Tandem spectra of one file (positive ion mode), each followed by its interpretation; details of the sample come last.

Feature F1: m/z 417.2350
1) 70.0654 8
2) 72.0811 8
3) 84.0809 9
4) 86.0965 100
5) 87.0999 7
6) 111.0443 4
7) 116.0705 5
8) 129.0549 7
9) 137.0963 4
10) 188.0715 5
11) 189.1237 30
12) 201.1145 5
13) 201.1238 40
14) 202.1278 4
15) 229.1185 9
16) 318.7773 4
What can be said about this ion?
C18H33N4O7+; most likely C18H32N4O7 as [M+H]+. No structure assigned. Retention time: 2.5 min.
Peak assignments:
70.0654 C4H8N+
72.0811 C4H10N+
84.0809 C5H10N+
86.0965 C5H12N+
111.0443 C6H7O2+
116.0705 C5H10NO2+
129.0549 C6H9O3+
137.0963 C9H13O+
188.0715 C11H10NO2+
189.1237 C8H17N2O3+
201.1145 C11H13N4+
201.1238 C9H17N2O3+
229.1185 C10H17N2O4+ loss of C8H16N2O3

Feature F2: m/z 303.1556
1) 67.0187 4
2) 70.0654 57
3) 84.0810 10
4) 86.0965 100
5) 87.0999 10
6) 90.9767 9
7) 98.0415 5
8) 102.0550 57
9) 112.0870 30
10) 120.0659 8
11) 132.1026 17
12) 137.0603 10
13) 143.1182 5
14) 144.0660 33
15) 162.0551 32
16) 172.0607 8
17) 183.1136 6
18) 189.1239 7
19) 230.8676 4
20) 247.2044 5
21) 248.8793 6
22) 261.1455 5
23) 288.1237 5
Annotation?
C13H23N2O6+; most likely C13H22N2O6 as [M+H]+. No structure assigned. Retention time: 2.6 min.
Peak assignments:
67.0187 C4H3O+
70.0654 C4H8N+
84.0810 C5H10N+
86.0965 C5H12N+
102.0550 C4H8NO2+
120.0659 C4H10NO3+ loss of C9H13NO3
132.1026 C6H14NO2+ loss of C7H9NO4
137.0603 C8H9O2+ loss of C5H14N2O4
143.1182 C7H15N2O+ loss of C6H8O5
144.0660 C6H10NO3+ loss of C7H13NO3
162.0551 C9H8NO2+ loss of C4H15NO4
172.0607 C7H10NO4+ loss of C6H13NO2
183.1136 C9H15N2O2+ loss of C4H8O4
189.1239 C8H17N2O3+ loss of C5H6O3
261.1455 C11H21N2O5+ loss of C2H2O

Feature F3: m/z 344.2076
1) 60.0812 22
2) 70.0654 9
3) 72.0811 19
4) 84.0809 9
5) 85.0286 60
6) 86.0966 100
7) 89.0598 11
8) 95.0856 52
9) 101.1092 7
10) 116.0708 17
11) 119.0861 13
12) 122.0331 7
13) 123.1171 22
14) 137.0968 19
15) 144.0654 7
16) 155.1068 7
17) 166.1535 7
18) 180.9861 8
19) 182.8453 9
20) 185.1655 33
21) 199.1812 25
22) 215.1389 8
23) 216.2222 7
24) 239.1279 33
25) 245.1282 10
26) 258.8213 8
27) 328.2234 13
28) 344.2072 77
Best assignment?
CAR 10:2;O2, C17H29NO6, [M+H]+; acylcarnitine by its class-specific fragments. The places of the oxygens and of any double bond are not determined. Retention time: 2.8 min.
Peak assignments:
60.0812 C3H10N+
70.0654 C4H8N+
72.0811 C4H10N+
84.0809 C5H10N+
85.0286 C4H5O2+
86.0966 C5H12N+
89.0598 C4H9O2+
95.0856 C7H11+
116.0708 C5H10NO2+
119.0861 C9H11+
123.1171 C9H15+
137.0968 C9H13O+
144.0654 C6H10NO3+
155.1068 C9H15O2+ loss of C8H15NO4
239.1279 C13H19O4+ loss of C4H11NO2
344.2072 precursor

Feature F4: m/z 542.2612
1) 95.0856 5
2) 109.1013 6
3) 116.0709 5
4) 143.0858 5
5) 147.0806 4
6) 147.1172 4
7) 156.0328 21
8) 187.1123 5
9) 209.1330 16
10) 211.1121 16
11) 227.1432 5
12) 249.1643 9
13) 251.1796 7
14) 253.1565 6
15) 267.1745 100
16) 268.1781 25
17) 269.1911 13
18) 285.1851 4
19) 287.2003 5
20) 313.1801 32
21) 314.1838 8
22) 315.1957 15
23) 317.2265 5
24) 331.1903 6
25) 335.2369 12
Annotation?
C26H40NO11+; most likely C26H36O11 as [M+NH4]+. No structure assigned. Retention time: 3.3 min.
Peak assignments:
95.0856 C7H11+
109.1013 C8H13+
143.0858 C11H11+
147.0806 C10H11O+
147.1172 C11H15+
187.1123 C13H15O+
209.1330 C16H17+
211.1121 C15H15O+
227.1432 C16H19O+
249.1643 C19H21+
251.1796 C19H23+
267.1745 C19H23O+
269.1911 C19H25O+
285.1851 C19H25O2+
287.2003 C19H27O2+
313.1801 C20H25O3+
315.1957 C20H27O3+
317.2265 C24H29+
331.1903 C20H27O4+
335.2369 C24H31O+

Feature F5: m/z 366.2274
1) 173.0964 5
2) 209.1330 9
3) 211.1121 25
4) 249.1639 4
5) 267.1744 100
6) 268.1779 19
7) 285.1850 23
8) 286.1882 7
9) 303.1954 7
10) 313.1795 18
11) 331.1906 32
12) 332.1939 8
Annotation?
C20H32NO5+; most likely C20H28O5 as [M+NH4]+. No structure assigned. Retention time: 3.4 min.
Peak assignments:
173.0964 C12H13O+ loss of C8H19NO4
249.1639 C19H21+ loss of CH11NO5
267.1744 C19H23O+ loss of CH9NO4
285.1850 C19H25O2+ loss of CH7NO3
303.1954 C19H27O3+ loss of CH5NO2
313.1795 C20H25O3+ loss of 2 H2O + NH3
331.1906 C20H27O4+ loss of H2O + NH3

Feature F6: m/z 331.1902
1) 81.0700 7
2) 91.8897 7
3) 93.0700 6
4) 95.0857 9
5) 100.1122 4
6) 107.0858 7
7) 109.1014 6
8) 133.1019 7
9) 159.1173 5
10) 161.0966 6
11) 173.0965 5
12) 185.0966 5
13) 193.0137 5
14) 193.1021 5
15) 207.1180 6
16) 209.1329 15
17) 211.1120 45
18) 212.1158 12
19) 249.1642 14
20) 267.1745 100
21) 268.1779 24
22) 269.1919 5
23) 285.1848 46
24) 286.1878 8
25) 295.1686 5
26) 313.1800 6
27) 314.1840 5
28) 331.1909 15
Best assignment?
Ion formula C20H27O4+; adduct and structure open. Class: Prenol lipids. Retention time: 3.4 min.
Peak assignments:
81.0700 C6H9+
93.0700 C7H9+
95.0857 C7H11+
107.0858 C8H11+
109.1014 C8H13+
133.1019 C10H13+ loss of C10H14O4
159.1173 C12H15+ loss of C8H12O4
161.0966 C11H13O+ loss of C9H14O3
173.0965 C12H13O+ loss of C8H14O3
185.0966 C13H13O+ loss of C7H14O3
209.1329 C16H17+ loss of C4H10O4
211.1120 C15H15O+ loss of C5H12O3
249.1642 C19H21+ loss of CH6O4
267.1745 C19H23O+ loss of CH2O2 + H2O
285.1848 C19H25O2+ loss of CH2O2
295.1686 C20H23O2+ loss of 2 H2O
313.1800 C20H25O3+ loss of H2O
331.1909 precursor

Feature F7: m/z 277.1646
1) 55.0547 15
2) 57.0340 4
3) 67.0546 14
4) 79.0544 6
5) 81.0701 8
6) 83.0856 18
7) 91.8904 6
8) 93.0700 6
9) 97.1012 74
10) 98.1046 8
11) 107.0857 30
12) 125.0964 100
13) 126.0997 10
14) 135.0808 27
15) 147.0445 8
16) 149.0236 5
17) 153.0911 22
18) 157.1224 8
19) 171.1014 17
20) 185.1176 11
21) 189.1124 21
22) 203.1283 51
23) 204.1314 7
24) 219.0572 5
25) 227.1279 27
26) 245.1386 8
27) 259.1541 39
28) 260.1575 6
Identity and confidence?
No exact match. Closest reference: MG 9:1;O2 ([M+H]+ 263.1489), shifted by +14.0157 (+CH2). That gives C13H24O6 ([M+H]+). The scaffold is a hypothesis. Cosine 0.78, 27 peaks. Retention time: 3.5 min.
Peak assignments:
55.0547 C4H7+
57.0340 C3H5O+
67.0546 C5H7+
79.0544 C6H7+ loss of C7H18O6
81.0701 C6H9+ loss of C7H16O6
83.0856 C6H11+ loss of C7H14O6
93.0700 C7H9+ loss of C6H16O6
97.1012 C7H13+ loss of C6H12O6
107.0857 C8H11+ loss of C5H14O6
125.0964 C8H13O+ loss of C5H12O5
135.0808 C9H11O+ loss of C4H14O5
147.0445 C9H7O2+ loss of C4H18O4
157.1224 C9H17O2+ loss of C4H8O4
171.1014 C9H15O3+ loss of C4H10O3
185.1176 C10H17O3+ loss of C3H8O3
189.1124 C9H17O4+ loss of C4H8O2
203.1283 C10H19O4+ loss of C3H6O2
227.1279 C12H19O4+ loss of CH6O2
245.1386 C12H21O5+ loss of CH4O
259.1541 C13H23O5+ loss of H2O

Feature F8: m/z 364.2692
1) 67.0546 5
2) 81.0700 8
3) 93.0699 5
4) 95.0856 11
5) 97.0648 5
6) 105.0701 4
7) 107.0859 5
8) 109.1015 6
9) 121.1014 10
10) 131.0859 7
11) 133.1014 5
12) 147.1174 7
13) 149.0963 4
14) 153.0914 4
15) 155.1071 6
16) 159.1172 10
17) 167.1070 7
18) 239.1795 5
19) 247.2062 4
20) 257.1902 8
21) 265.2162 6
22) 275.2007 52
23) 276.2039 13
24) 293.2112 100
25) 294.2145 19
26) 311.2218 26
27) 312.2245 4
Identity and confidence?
C18H38NO6+; most likely C18H34O6 as [M+NH4]+. No structure assigned. Retention time: 3.8 min.
Possible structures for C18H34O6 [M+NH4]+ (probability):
Phloionic acid, O=C(O)CCCCCCCC(O)C(O)CCCCCCCC(=O)O (46%)
not listed (54%)
Peak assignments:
67.0546 C5H7+
81.0700 C6H9+
93.0699 C7H9+
95.0856 C7H11+
97.0648 C6H9O+
105.0701 C8H9+
107.0859 C8H11+
109.1015 C8H13+
121.1014 C9H13+
131.0859 C10H11+
133.1014 C10H13+
147.1174 C11H15+
149.0963 C10H13O+
153.0914 C9H13O2+
155.1071 C9H15O2+
159.1172 C12H15+
167.1070 C10H15O2+ loss of C8H23NO4
247.2062 C17H27O+ loss of CH11NO5
265.2162 C17H29O2+ loss of CH9NO4
275.2007 C18H27O2+ loss of H11NO4
293.2112 C18H29O3+ loss of H9NO3
311.2218 C18H31O4+ loss of 2 H2O + NH3

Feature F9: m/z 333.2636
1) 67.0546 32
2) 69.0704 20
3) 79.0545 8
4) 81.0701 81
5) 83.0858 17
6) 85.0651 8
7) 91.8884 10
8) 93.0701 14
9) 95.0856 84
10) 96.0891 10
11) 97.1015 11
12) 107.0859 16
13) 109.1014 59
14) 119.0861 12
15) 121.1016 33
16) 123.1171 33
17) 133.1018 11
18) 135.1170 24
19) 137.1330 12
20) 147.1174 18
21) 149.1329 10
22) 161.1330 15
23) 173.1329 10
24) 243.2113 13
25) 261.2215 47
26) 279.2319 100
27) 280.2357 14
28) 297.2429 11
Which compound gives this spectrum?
C18H37O5+; most likely C18H36O5 as [M+H]+. No structure assigned. Retention time: 3.8 min.
Possible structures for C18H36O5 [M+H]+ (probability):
CCCCCC(O)C(O)CC(O)CCCCCCCCC(=O)O (in silico) (5%)
9,10,13-trihydroxystearic acid, CCCCCC(O)CCC(O)C(O)CCCCCCCC(=O)O (4%)
9,12,13-trihydroxyoctadecanoic acid, CCCCCC(O)C(O)CCC(O)CCCCCCCC(=O)O (in silico) (3%)
not listed (88%)
Peak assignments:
67.0546 C5H7+
69.0704 C5H9+
79.0545 C6H7+
81.0701 C6H9+
83.0858 C6H11+
85.0651 C5H9O+
93.0701 C7H9+
95.0856 C7H11+
97.1015 C7H13+
107.0859 C8H11+
109.1014 C8H13+
119.0861 C9H11+
121.1016 C9H13+
123.1171 C9H15+
133.1018 C10H13+
135.1170 C10H15+ loss of C8H22O5
137.1330 C10H17+ loss of C8H20O5
147.1174 C11H15+ loss of C7H22O5
149.1329 C11H17+ loss of C7H20O5
161.1330 C12H17+ loss of C6H20O5
173.1329 C13H17+ loss of C5H20O5
243.2113 C18H27+ loss of H10O5
261.2215 C18H29O+ loss of H8O4
279.2319 C18H31O2+ loss of 3 H2O
297.2429 C18H33O3+ loss of 2 H2O

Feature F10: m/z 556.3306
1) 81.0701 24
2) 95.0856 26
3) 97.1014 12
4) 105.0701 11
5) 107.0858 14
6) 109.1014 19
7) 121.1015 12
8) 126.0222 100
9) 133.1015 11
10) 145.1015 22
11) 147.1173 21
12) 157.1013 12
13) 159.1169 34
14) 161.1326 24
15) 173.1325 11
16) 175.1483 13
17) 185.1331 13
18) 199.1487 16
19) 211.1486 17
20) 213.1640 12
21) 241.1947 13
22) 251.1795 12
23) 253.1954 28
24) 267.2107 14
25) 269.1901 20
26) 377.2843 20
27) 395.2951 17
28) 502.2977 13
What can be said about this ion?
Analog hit: taurohyocholic acid | CC(CCC(=O)NCCS(=O)(=O)O)C1CCC2C3C(O)C(O)C4CC(O)CCC4(C)C3CCC12C | [M+H-H2O]+ | delta +58.0419 | +C3H6O. That gives C29H50NO7S+. The scaffold is a hypothesis. Retention time: 3.8 min.
Peak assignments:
81.0701 C6H9+
95.0856 C7H11+
105.0701 C8H9+
107.0858 C8H11+
109.1014 C8H13+
121.1015 C9H13+
126.0222 C2H8NO3S+
133.1015 C10H13+
145.1015 C11H13+
147.1173 C11H15+
157.1013 C12H13+
159.1169 C12H15+
161.1326 C12H17+
173.1325 C13H17+
175.1483 C13H19+
185.1331 C14H17+
199.1487 C15H19+
211.1486 C16H19+
213.1640 C16H21+
269.1901 C19H25O+
377.2843 C27H37O+ loss of C2H13NO6S
395.2951 C27H39O2+ loss of C2H11NO5S

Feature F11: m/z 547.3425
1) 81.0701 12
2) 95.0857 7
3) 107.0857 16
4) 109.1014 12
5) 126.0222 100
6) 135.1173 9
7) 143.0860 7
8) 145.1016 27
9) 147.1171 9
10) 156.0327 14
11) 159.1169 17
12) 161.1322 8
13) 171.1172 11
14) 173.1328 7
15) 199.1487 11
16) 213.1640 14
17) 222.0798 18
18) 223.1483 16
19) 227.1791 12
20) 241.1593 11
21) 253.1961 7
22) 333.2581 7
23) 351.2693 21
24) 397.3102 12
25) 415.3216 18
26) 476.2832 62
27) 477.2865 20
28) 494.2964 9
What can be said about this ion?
C27H51N2O7S+; most likely C27H47NO7S as [M+NH4]+. No structure assigned. Class: Steroids and steroid derivatives. Retention time: 3.8 min.
Possible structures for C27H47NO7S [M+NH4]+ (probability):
CC(CCCC(=O)NCCS(=O)(=O)O)C1CCC2C3C(O)CC4CC(O)CCC4(C)C3CC(O)C12C (in silico) (12%)
not listed (88%)
Peak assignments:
81.0701 C6H9+
95.0857 C7H11+
107.0857 C8H11+
109.1014 C8H13+
126.0222 C2H8NO3S+
135.1173 C10H15+
143.0860 C11H11+
145.1016 C11H13+
147.1171 C11H15+
156.0327 C3H10NO4S+
159.1169 C12H15+
161.1322 C12H17+
171.1172 C13H15+
173.1328 C13H17+
199.1487 C15H19+
213.1640 C16H21+
222.0798 C8H16NO4S+
227.1791 C17H23+
241.1593 C17H21O+
253.1961 C19H25+
476.2832 C27H42NO4S+ loss of H9NO3
494.2964 C27H44NO5S+ loss of 2 H2O + NH3

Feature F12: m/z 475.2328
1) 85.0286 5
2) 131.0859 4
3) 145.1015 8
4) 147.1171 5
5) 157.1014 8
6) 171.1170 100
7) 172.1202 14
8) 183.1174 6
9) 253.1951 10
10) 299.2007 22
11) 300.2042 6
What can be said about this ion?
C26H35O8+; most likely C26H34O8 as [M+H]+. No structure assigned. Retention time: 3.9 min.
Peak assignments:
85.0286 C4H5O2+
131.0859 C10H11+
145.1015 C11H13+
147.1171 C11H15+
157.1014 C12H13+
171.1170 C13H15+
183.1174 C14H15+
253.1951 C19H25+
299.2007 C20H27O2+ loss of C6H8O6

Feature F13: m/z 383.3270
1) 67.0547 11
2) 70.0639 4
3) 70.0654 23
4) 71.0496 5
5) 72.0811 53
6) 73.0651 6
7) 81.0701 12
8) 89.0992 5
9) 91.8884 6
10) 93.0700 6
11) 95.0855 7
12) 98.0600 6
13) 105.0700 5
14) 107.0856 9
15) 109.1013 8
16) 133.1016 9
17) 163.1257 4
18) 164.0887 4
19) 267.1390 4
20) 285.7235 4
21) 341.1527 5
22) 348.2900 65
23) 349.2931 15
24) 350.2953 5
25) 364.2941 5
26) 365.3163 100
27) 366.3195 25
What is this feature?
C22H43N2O3+; most likely C22H42N2O3 as [M+H]+. No structure assigned. Retention time: 3.9 min.
Peak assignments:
67.0547 C5H7+
70.0654 C4H8N+
71.0496 C4H7O+
72.0811 C4H10N+
73.0651 C4H9O+
81.0701 C6H9+
93.0700 C7H9+
95.0855 C7H11+
98.0600 C5H8NO+
105.0700 C8H9+
107.0856 C8H11+
109.1013 C8H13+
133.1016 C10H13+
348.2900 C22H38NO2+ loss of H2O + NH3
365.3163 C22H41N2O2+ loss of H2O

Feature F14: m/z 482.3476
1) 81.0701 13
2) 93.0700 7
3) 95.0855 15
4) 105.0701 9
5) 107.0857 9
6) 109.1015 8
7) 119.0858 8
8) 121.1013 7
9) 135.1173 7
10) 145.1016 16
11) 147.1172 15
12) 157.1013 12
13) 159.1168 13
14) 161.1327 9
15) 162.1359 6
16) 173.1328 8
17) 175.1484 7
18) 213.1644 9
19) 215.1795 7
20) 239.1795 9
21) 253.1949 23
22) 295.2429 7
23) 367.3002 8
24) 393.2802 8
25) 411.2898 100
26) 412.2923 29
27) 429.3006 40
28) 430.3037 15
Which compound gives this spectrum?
Level 3: related to the [M+NH4]+ ion of trihydroxycholestanoic acid, CC(CCCC(C)C1CCC2C3C(O)CC4CC(O)CCC4(C)C3CC(O)C12C)C(=O)O, with +O -H2 (+13.9793 Da). Ion C27H48NO6+, neutral C27H44O6. The formula is firmer than the structure. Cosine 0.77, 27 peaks. Retention time: 4.5 min.
Peak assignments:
81.0701 C6H9+
93.0700 C7H9+
95.0855 C7H11+
105.0701 C8H9+
107.0857 C8H11+
109.1015 C8H13+
119.0858 C9H11+
121.1013 C9H13+
135.1173 C10H15+
145.1016 C11H13+
147.1172 C11H15+
157.1013 C12H13+
159.1168 C12H15+
161.1327 C12H17+
173.1328 C13H17+
213.1644 C16H21+
215.1795 C16H23+
253.1949 C19H25+
393.2802 C27H37O2+ loss of H11NO4
411.2898 C27H39O3+ loss of H9NO3
429.3006 C27H41O4+ loss of 2 H2O + NH3

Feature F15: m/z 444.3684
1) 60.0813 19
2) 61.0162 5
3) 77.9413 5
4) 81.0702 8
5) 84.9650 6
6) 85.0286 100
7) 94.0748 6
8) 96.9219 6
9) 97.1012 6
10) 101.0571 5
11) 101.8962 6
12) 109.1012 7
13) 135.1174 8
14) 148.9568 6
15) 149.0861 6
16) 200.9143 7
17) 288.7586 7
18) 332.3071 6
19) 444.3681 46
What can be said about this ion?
[M+H]+ of CAR 18:0;O, C25H49NO5 (rule-based lipid annotation). Retention time: 4.6 min.
Peak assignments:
60.0813 C3H10N+
81.0702 C6H9+
85.0286 C4H5O2+
97.1012 C7H13+
109.1012 C8H13+
135.1174 C10H15+
444.3681 precursor

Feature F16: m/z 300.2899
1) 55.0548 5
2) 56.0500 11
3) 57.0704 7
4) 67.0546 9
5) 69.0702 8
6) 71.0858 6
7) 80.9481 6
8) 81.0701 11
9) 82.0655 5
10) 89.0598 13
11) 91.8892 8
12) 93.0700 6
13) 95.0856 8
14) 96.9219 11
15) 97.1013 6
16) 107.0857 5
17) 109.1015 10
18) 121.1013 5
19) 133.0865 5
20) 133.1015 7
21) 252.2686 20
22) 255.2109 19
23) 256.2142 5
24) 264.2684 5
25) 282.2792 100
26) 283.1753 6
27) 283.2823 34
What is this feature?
C18H38NO2+; most likely C18H37NO2 as [M+H]+. No structure assigned. Retention time: 4.8 min.
Peak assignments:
55.0548 C4H7+
56.0500 C3H6N+
57.0704 C4H9+
67.0546 C5H7+
69.0702 C5H9+
71.0858 C5H11+
81.0701 C6H9+
82.0655 C5H8N+
93.0700 C7H9+
95.0856 C7H11+
97.1013 C7H13+
107.0857 C8H11+ loss of C10H27NO2
109.1015 C8H13+ loss of C10H25NO2
121.1013 C9H13+ loss of C9H25NO2
133.1015 C10H13+ loss of C8H25NO2
252.2686 C17H34N+ loss of CH4O2
264.2684 C18H34N+ loss of 2 H2O
282.2792 C18H36NO+ loss of H2O

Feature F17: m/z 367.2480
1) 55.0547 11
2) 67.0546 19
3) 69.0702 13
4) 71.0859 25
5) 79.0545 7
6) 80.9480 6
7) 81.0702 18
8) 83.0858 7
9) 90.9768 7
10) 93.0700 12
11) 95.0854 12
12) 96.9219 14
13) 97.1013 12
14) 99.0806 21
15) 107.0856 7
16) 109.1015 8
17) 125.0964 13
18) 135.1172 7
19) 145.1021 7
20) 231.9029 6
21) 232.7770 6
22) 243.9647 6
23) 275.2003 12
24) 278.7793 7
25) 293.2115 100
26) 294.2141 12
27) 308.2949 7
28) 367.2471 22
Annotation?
Ion formula C21H35O5+; adduct and structure open. Retention time: 4.8 min.
Peak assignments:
55.0547 C4H7+
67.0546 C5H7+
69.0702 C5H9+
71.0859 C5H11+
79.0545 C6H7+
81.0702 C6H9+
83.0858 C6H11+
93.0700 C7H9+
95.0854 C7H11+
97.1013 C7H13+
99.0806 C6H11O+
107.0856 C8H11+
109.1015 C8H13+
125.0964 C8H13O+
135.1172 C10H15+
145.1021 C11H13+
275.2003 C18H27O2+ loss of C3H8O3
293.2115 C18H29O3+ loss of C3H6O2
367.2471 precursor

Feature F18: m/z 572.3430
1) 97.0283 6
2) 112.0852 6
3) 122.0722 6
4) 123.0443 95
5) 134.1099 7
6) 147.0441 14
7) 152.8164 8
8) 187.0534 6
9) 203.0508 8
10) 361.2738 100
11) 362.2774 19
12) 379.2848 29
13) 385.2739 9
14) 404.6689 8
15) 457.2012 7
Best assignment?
C29H50NO10+; most likely C29H46O10 as [M+NH4]+. No structure assigned. Retention time: 5.0 min.
Peak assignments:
97.0283 C5H5O2+
123.0443 C7H7O2+
147.0441 C9H7O2+
361.2738 C23H37O3+
379.2848 C23H39O4+ loss of C6H11NO6

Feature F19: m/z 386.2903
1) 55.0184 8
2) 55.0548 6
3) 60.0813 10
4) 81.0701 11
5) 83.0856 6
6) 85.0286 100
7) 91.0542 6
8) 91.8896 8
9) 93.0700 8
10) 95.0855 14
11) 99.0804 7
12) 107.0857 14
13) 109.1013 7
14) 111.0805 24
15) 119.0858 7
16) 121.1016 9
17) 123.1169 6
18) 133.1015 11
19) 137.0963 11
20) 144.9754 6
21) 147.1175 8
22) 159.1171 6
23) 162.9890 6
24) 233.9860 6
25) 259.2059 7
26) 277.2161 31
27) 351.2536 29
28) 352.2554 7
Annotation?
Lipid: CAR 14:1;O (C21H39NO5, [M+H]+). Retention time: 5.1 min.
Peak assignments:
55.0184 C3H3O+
55.0548 C4H7+
60.0813 C3H10N+
81.0701 C6H9+
83.0856 C6H11+
85.0286 C4H5O2+
91.0542 C7H7+
93.0700 C7H9+
95.0855 C7H11+
99.0804 C6H11O+
107.0857 C8H11+
109.1013 C8H13+
111.0805 C7H11O+
119.0858 C9H11+
121.1016 C9H13+
123.1169 C9H15+
133.1015 C10H13+
137.0963 C9H13O+
147.1175 C11H15+
159.1171 C12H15+
259.2059 C18H27O+ loss of C3H13NO4
277.2161 C18H29O2+ loss of C3H11NO3
351.2536 C21H35O4+ loss of H2O + NH3

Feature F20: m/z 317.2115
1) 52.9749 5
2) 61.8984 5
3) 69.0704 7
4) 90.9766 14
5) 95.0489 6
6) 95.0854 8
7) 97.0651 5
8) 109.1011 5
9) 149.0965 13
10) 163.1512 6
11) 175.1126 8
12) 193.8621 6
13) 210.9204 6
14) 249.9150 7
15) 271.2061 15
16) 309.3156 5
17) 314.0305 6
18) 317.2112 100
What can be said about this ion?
Ion formula C20H29O3+; adduct and structure open. Retention time: 5.2 min.
Possible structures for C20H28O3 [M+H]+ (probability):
Spongia-13(16),14-dien-19-oic acid, CC1(C(=O)O)CCCC2(C)C1CCC1(C)c3cocc3CCC12 (10%)
12-Hydroxydehydroabietic Acid, CC(C)c1cc2c(cc1O)C1(C)CCCC(C)(C(=O)O)C1CC2 (9%)
not listed (81%)
Peak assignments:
69.0704 C5H9+
95.0489 C6H7O+
95.0854 C7H11+
97.0651 C6H9O+
109.1011 C8H13+
149.0965 C10H13O+ loss of C10H16O2
175.1126 C12H15O+ loss of C8H14O2
271.2061 C19H27O+ loss of CH2O2
317.2112 precursor

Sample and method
Organism or sample type: Mus musculus
Instrument: Q Exactive
Material: feces
Genotype: germ-free
Treatment: none (germ-free)
Study: Mono-Colonized GF Reporter Mice
Keywords: Germ-free, Mouse
Repository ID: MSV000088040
